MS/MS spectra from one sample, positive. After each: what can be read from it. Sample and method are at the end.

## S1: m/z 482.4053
89.0598	100
133.0860	67
85.1014	29	C6H13+
283.1754	29	C12H27O7+ (loss of C13H29N)
465.3792	25	C25H53O7+ (loss of NH3)
177.1123	20
301.0598	14
223.0639	9
225.0620	7
299.0593	7
225.0428	6
227.0405	5
357.0681	4
300.0622	4
239.1492	4
195.1229	4
111.1170	4
224.0644	3
97.1013	3
Interpretation: Likely formula C25H52O7 ([M+NH4]+, ion C25H56NO7+). Class: Organooxygen compounds. Confidence 0.97. Retention 657 s.
Candidates for C25H52O7 [M+NH4]+, with the chance of each: CCCCCCCCCCCCCOCCOCCOCCOCCOCCOCCO (30%); CC(C)CCCCCCCCCCOCCOCCOCCOCCOCCOCCO (9%); something else (61%)

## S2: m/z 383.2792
121.0648	100	C8H9O+
271.1543	71	C14H23O5+ (loss of C8H16)
89.0598	60
165.0912	53	C10H13O2+
133.0860	29
93.0699	16	C7H9+
209.1173	13	C12H17O3+ (loss of C10H22O2)
279.1959	13	C17H27O3+ (loss of C5H12O2)
365.2891	11
147.0805	9	C10H11O+
233.1901	9	C16H25O+ (loss of C6H14O4)
109.1013	9	C8H13+
277.2169	7	C18H29O2+ (loss of C4H10O3)
205.1224	7	C13H17O2+ (loss of C9H22O3)
95.0856	7	C7H11+
81.0701	6	C6H9+
95.0492	5	C6H7O+
183.1017	5	C10H15O3+
177.1123	5
347.2595	5	C22H35O3+ (loss of 2 H2O)
327.1416	5
83.0493	4	C5H7O+
121.1011	4	C9H13+
107.0855	4	C8H11+
135.1168	4	C10H15+
119.0858	4
91.0542	4
338.2117	4
227.1275	3
109.0648	3
294.2222	3
123.1169	3
119.0491	3
159.1171	3
161.1328	3
163.1121	3
Interpretation: Ion formula C22H39O5+; adduct and structure open. Class: Benzene and substituted derivatives. May be an in-source fragment. Confidence 1.00. Retention 639 s.

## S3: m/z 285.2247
285.2251	100	C17H33OS+ precursor
95.0856	12	C7H11+ (loss of C10H22OS)
109.1013	12	C8H13+ (loss of C9H20OS)
83.0857	9	C6H11+
97.1013	9	C7H13+ (loss of C10H20OS)
81.0701	9	C6H9+
123.1169	8	C9H15+ (loss of C8H18OS)
77.0058	5	C2H5OS+
111.1169	5	C8H15+ (loss of C9H18OS)
137.1326	4	C10H17+ (loss of C7H16OS)
147.0839	3	C7H15OS+ (loss of C10H18)
91.0213	3	C3H7OS+ (loss of C14H26)
133.0683	3	C6H13OS+ (loss of C11H20)
151.1483	3	C11H19+ (loss of C6H14OS)
105.0370	2	C4H9OS+ (loss of C13H24)
235.2424	2	C17H31+ (loss of H2OS)
119.0527	2	C5H11OS+ (loss of C12H22)
125.1325	2	C9H17+ (loss of C8H16OS)
165.1640	2	C12H21+ (loss of C5H12OS)
161.0996	2	C8H17OS+ (loss of C9H16)
179.1797	2	C13H23+ (loss of C4H10OS)
85.1013	1	C6H13+
87.0264	1	C4H7S+ (loss of C13H26O)
121.1012	1	C9H13+ (loss of C8H20OS)
129.0734	1	C7H13S+ (loss of C10H20O)
107.0857	1	C8H11+ (loss of C9H22OS)
93.0700	1	C7H9+ (loss of C10H24OS)
135.1168	1	C10H15+ (loss of C7H18OS)
175.1149	1	C9H19OS+ (loss of C8H14)
139.1482	1	C10H19+ (loss of C7H14OS)
101.0420	1	C5H9S+ (loss of C12H24O)
149.1328	1	C11H17+ (loss of C6H16OS)
143.0888	1	C8H15S+ (loss of C9H18O)
233.2271	1	C17H29+ (loss of H4OS)
115.0578	1	C6H11S+ (loss of C11H22O)
163.1481	1	C12H19+ (loss of C5H14OS)
Interpretation: Likely formula C17H32OS ([M+H]+, ion C17H33OS+). Confidence 0.91. Retention 646 s.

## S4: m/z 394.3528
89.0598	100
195.1228	92	C8H19O5+ (loss of C13H29N)
377.3265	70	C21H45O5+ (loss of NH3)
133.0860	56
85.1013	56	C6H13+
177.1123	13
113.0961	12	C7H13O+
151.0966	9	C6H15O4+
87.0442	8	C4H7O2+
394.3505	7	C21H48NO5+ precursor
321.2252	7
107.0703	7	C4H11O3+
85.0650	3
Interpretation: Likely formula C21H44O5 ([M+NH4]+, ion C21H48NO5+). Class: Organooxygen compounds. Confidence 0.99. Retention 654 s.
Candidates for C21H44O5 [M+NH4]+, with the chance of each: 2-[2-[2-(2-tridecoxyethoxy)ethoxy]ethoxy]ethanol, CCCCCCCCCCCCCOCCOCCOCCOCCO (39%); 2-[2-[2-[2-(11-methyldodecoxy)ethoxy]ethoxy]ethoxy]ethanol, CC(C)CCCCCCCCCCOCCOCCOCCOCCO (11%); CCCCCCCCCC(C)CCOCCOCCOCCOCCO (in silico) (3%); something else (47%)

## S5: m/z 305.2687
89.0598	100
85.1013	55	C6H13+
217.1048	25
231.1204	21
203.0890	19
189.0734	18
83.0857	17	C6H11+
175.0577	16
245.1358	10
161.0421	9
103.0754	9	C5H11O2+
97.1013	8	C7H13+
87.0442	8	C4H7O2+
163.0578	7
149.0420	7
177.0736	7
191.0891	6
81.0701	5	C6H9+
131.1068	5	C7H15O2+ (loss of C10H22O2)
205.1048	5
87.0805	5	C5H11O+
95.0856	4	C7H11+
288.1909	4
255.2108	3
107.0703	3
151.0577	3
147.1016	3
Interpretation: Likely formula C17H36O4 ([M+H]+, ion C17H37O4+). Class: Organooxygen compounds. Confidence 0.98. Retention 641 s.

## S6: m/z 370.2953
227.1280	100	C12H19O4+ (loss of C9H21N)
121.0649	80	C8H9O+
165.0912	57	C10H13O2+
89.0598	31
85.1013	23	C6H13+
133.0860	20
93.0700	10	C7H9+
139.0755	8	C8H11O2+
147.0806	4	C10H11O+
209.1173	4
95.0492	4	C6H7O+
183.1017	3
Interpretation: Likely formula C21H36O4 ([M+NH4]+, ion C21H40NO4+). Class: Phenol ethers. Confidence 0.99. Retention 648 s.
Candidates for C21H36O4 [M+NH4]+, with the chance of each: CCCCCCC(C)(C)c1ccc(OCCOCCOCCO)cc1 (29%); something else (71%)

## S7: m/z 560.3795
117.0547	100	C5H9O3+
560.3800	19	C29H54NO9+ precursor
277.2166	16	C18H29O2+
233.1903	12	C16H25O+
161.0811	11	C7H13O4+
121.0649	10	C8H9O+
165.0912	8	C10H13O2+
87.0442	6	C4H7O2+
147.0805	6	C10H11O+
209.1174	4
89.0598	3
Interpretation: Likely formula C29H50O9 ([M+NH4]+, ion C29H54NO9+). Class: Benzene and substituted derivatives. Confidence 0.99. Retention 647 s.
Candidates for C29H50O9 [M+NH4]+, with the chance of each: COC(=O)COCCOCCOCCOCCOCCOCCOc1ccc(C(C)(C)CC(C)(C)C)cc1 (in silico) (22%); CCCCCCCCc1ccc(OCCOCCOCCOCCOCCOCCOCC(=O)OC)cc1 (4%); something else (74%)

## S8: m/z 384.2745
117.0546	100	C5H9O3+
255.1229	48	C13H19O5+ (loss of C8H19N)
177.0911	13	C11H13O2+
149.0962	12	C10H13O+
121.0648	7	C8H9O+
133.0649	7	C9H9O+
165.0912	3
135.0805	3
Interpretation: Ion formula C21H38NO5+; adduct and structure open. Class: Benzene and substituted derivatives. Confidence 1.00. Retention 653 s.

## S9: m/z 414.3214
271.1542	100	C14H23O5+ (loss of C9H21N)
121.0648	70	C8H9O+
89.0598	47
165.0911	46	C10H13O2+
133.0860	25
85.1013	20	C6H13+
209.1173	12	C12H17O3+
93.0699	8	C7H9+
397.2952	7	C23H41O5+ (loss of NH3)
247.2057	7
147.0805	6	C10H11O+
177.1125	6
156.1021	6	C8H14NO2+
291.2321	6
183.1017	5	C10H15O3+
87.0442	3
Interpretation: Ion formula C23H44NO5+; adduct and structure open. Confidence 1.00. Retention 647 s.

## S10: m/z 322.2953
89.0598	100
85.1013	54	C6H13+
305.2690	13	C17H37O4+ (loss of NH3)
103.0754	12	C5H11O2+
229.2164	11	C14H29O2+ (loss of C3H11NO2)
131.1068	11	C7H15O2+ (loss of C10H25NO2)
151.0966	9	C6H15O4+ (loss of C11H25N)
243.2320	8	C15H31O2+ (loss of C2H9NO2)
83.0857	8	C6H11+
87.0806	7	C5H11O+
87.0442	7	C4H7O2+
147.1017	7	C7H15O3+ (loss of C10H25NO)
107.0703	5	C4H11O3+
165.1123	5	C7H17O4+ (loss of C10H23N)
287.2585	5	C17H35O3+ (loss of H2O + NH3)
141.1638	4
99.1169	3
185.1900	3
Interpretation: Likely formula C17H36O4 ([M+NH4]+, ion C17H40NO4+). Class: Organooxygen compounds. Confidence 0.98. Retention 642 s.
Candidates for C17H36O4 [M+NH4]+, with the chance of each: CCCCCCCCCCOCCOCCOCC(C)O (in silico) (16%); something else (84%)

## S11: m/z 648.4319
117.0547	100	C5H9O3+
648.4323	22	C33H62NO11+ precursor
277.2165	17	C18H29O2+
233.1902	13	C16H25O+
161.0810	11	C7H13O4+
121.0649	8	C8H9O+
87.0442	8	C4H7O2+
165.0912	6	C10H13O2+
147.0806	6	C10H11O+
89.0598	6	C4H9O2+
133.0860	4
321.2426	3
Interpretation: Likely formula C33H58O11 ([M+NH4]+, ion C33H62NO11+). Class: Benzene and substituted derivatives. Confidence 0.99. Retention 645 s.
Candidates for C33H58O11 [M+NH4]+, with the chance of each: COC(=O)COCCOCCOCCOCCOCCOCCOCCOCCOc1ccc(C(C)(C)CC(C)(C)C)cc1 (in silico) (19%); CCCCCCCCc1ccc(OCCOCCOCCOCCOCCOCCOCCOCCOCC(=O)OC)cc1 (4%); something else (77%)

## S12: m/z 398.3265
102.1279	100
121.0648	80	C8H9O+
87.0441	67	C4H7O2+
109.1014	60	C8H13+
165.0913	57	C10H13O2+
81.0703	55	C6H9+
227.1281	53	C12H19O4+ (loss of C11H25N)
353.1943	48
89.0598	41
357.1495	40
219.1752	38
95.0856	38	C7H11+
107.0856	37	C8H11+
93.0701	36	C7H9+
135.0810	31	C9H11O+
135.1173	30	C10H15+
119.0861	29	C9H11+
121.1018	28	C9H13+
289.2177	28
133.1020	27	C10H13+
380.3004	27
353.2522	26
149.0969	24	C10H13O+
123.1174	23	C9H15+
85.1015	23	C6H13+
163.0766	23
303.2332	22	C20H31O2+ (loss of C3H13NO2)
271.2017	22
161.1338	22
137.1329	21	C10H17+
149.1333	21	C11H17+
147.1175	21	C11H15+
111.1172	21	C8H15+
133.0865	21
83.0859	20	C6H11+
272.1588	20
Interpretation: Ion formula C23H44NO4+; adduct and structure open. Confidence 0.99. Retention 649 s.

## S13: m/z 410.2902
219.1746	100	C15H23O+ (loss of C8H17NO4)
102.1279	96
89.0599	94
85.1014	38	C6H13+
133.0863	25
81.0701	24	C6H9+
365.2490	22
195.1224	20	C8H19O5+
392.3021	19
95.0855	19	C7H11+
121.1011	18	C9H13+
115.0753	18	C6H11O2+
151.1119	17	C10H15O+
93.0700	17	C7H9+
365.2032	17
87.0444	17	C4H7O2+
197.1279	16
107.0857	15	C8H11+
196.1266	14
109.0651	13	C7H9O+
149.0238	13	C8H5O3+
117.0548	13	C5H9O3+
109.1012	13	C8H13+
133.1012	13	C10H13+
393.3216	13
123.1171	12	C9H15+
239.1482	12
135.1170	12	C10H15+
90.0633	11
159.1172	11	C12H15+
111.1170	11	C8H15+
156.1023	11	C8H14NO2+
283.1954	11
119.0856	11	C9H11+
147.1167	10	C11H15+
135.0804	10	C9H11O+
Interpretation: Ion formula C23H40NO5+; adduct and structure open. Confidence 1.00. Retention 653 s.

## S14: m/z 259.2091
259.2091	100	C15H31OS+ precursor
83.0857	12	C6H11+ (loss of C9H20OS)
97.1012	11	C7H13+ (loss of C8H18OS)
77.0058	9	C2H5OS+ (loss of C13H26)
81.0701	4	C6H9+ (loss of C9H22OS)
95.0856	4	C7H11+ (loss of C8H20OS)
91.0213	4	C3H7OS+ (loss of C12H24)
87.0264	4	C4H7S+ (loss of C11H24O)
111.1169	4	C8H15+ (loss of C7H16OS)
85.1013	3	C6H13+ (loss of C9H18OS)
109.1012	2	C8H13+ (loss of C7H18OS)
189.1306	2	C10H21OS+ (loss of C5H10)
115.0577	2	C6H11S+ (loss of C9H20O)
101.0420	2	C5H9S+ (loss of C10H22O)
105.0369	1	C4H9OS+ (loss of C11H22)
175.1149	1	C9H19OS+ (loss of C6H12)
241.1977	1	C15H29S+ (loss of H2O)
203.1460	1	C11H23OS+ (loss of C4H8)
129.0183	1
171.1200	1	C10H19S+ (loss of C5H12O)
119.0526	1	C5H11OS+ (loss of C10H20)
123.1168	1	C9H15+ (loss of C6H16OS)
157.1039	1	C9H17S+ (loss of C6H14O)
129.0731	1	C7H13S+ (loss of C8H18O)
161.0994	1	C8H17OS+ (loss of C7H14)
133.0680	1	C6H13OS+ (loss of C9H18)
185.1344	1
125.1324	1	C9H17+ (loss of C6H14OS)
143.0887	1	C8H15S+ (loss of C7H16O)
147.0838	1	C7H15OS+ (loss of C8H16)
Interpretation: Likely formula C15H30OS ([M+H]+, ion C15H31OS+). Confidence 0.92. Retention 642 s.

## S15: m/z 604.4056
117.0547	100	C5H9O3+
604.4062	20	C31H58NO10+ precursor
277.2166	16	C18H29O2+
233.1903	13	C16H25O+
161.0810	10	C7H13O4+
121.0649	9	C8H9O+
87.0442	7	C4H7O2+
165.0912	7	C10H13O2+
147.0806	6	C10H11O+
89.0598	5	C4H9O2+
Interpretation: Likely formula C31H54O10 ([M+NH4]+, ion C31H58NO10+). Class: Benzene and substituted derivatives. Confidence 0.99. Retention 646 s.
Candidates for C31H54O10 [M+NH4]+, with the chance of each: COC(=O)COCCOCCOCCOCCOCCOCCOCCOc1ccc(C(C)(C)CC(C)(C)C)cc1 (in silico) (17%); CCCCCCCCc1ccc(OCCOCCOCCOCCOCCOCCOCCOCC(=O)OC)cc1 (10%); something else (73%)

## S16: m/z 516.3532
117.0546	100	C5H9O3+
277.2165	16	C18H29O2+
121.0648	14	C8H9O+
165.0911	12	C10H13O2+
233.1902	11	C16H25O+
161.0815	9	C7H13O4+
319.2270	8
87.0442	8	C4H7O2+
147.0805	6	C10H11O+
387.2016	6	C19H31O8+ (loss of C8H19N)
89.0598	5
209.1173	5	C12H17O3+
179.1066	4	C11H15O2+
135.0805	4	C9H11O+
133.0860	4
161.0966	3
452.3365	3
131.0703	3
Interpretation: Likely formula C27H46O8 ([M+NH4]+, ion C27H50NO8+). Class: Benzene and substituted derivatives. Confidence 0.99. Retention 655 s.
Candidates for C27H46O8 [M+NH4]+, with the chance of each: COC(=O)COCCOCCOCCOCCOCCOc1ccc(C(C)(C)CC(C)(C)C)cc1 (in silico) (23%); something else (77%)

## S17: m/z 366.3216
89.0598	100
85.1013	68	C6H13+
349.2952	31	C19H41O5+ (loss of NH3)
243.2321	13
229.2164	13
133.0860	12
103.0754	11	C5H11O2+
131.1068	11	C7H15O2+
87.0806	10	C5H11O+
366.3164	10
83.0857	8	C6H11+
87.0442	8	C4H7O2+
141.1638	7	C10H21+
185.1901	6	C12H25O+ (loss of C7H19NO4)
99.1169	6	C7H15+
287.2583	6	C17H35O3+ (loss of C2H9NO2)
147.1017	5	C7H15O3+
195.1230	3
273.2428	3
209.1384	3
321.2254	3
97.1013	3
Interpretation: Likely formula C19H40O5 ([M+NH4]+, ion C19H44NO5+). Class: Organooxygen compounds. Confidence 0.99. Retention 641 s.

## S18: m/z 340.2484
117.0547	100	C5H9O3+
211.0967	67	C11H15O4+ (loss of C8H19N)
151.0755	25	C9H11O2+ (loss of C10H23NO2)
121.0649	8	C8H9O+
295.2095	4
299.2427	3
Interpretation: Ion formula C19H34NO4+; adduct and structure open. Class: Benzene and substituted derivatives. Confidence 1.00. Retention 654 s.

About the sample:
Source given for the study: environmental samples
MS platform: Q Exactive
Study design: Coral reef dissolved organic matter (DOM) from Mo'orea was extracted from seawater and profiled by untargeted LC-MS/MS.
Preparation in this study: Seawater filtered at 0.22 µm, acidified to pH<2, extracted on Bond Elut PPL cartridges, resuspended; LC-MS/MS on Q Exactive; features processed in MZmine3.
Method: Q Exactive LC-MS/MS, PPL extract
Material: seawater DOM (PPL extract)
Setting: coral reef, Mo'orea
Study: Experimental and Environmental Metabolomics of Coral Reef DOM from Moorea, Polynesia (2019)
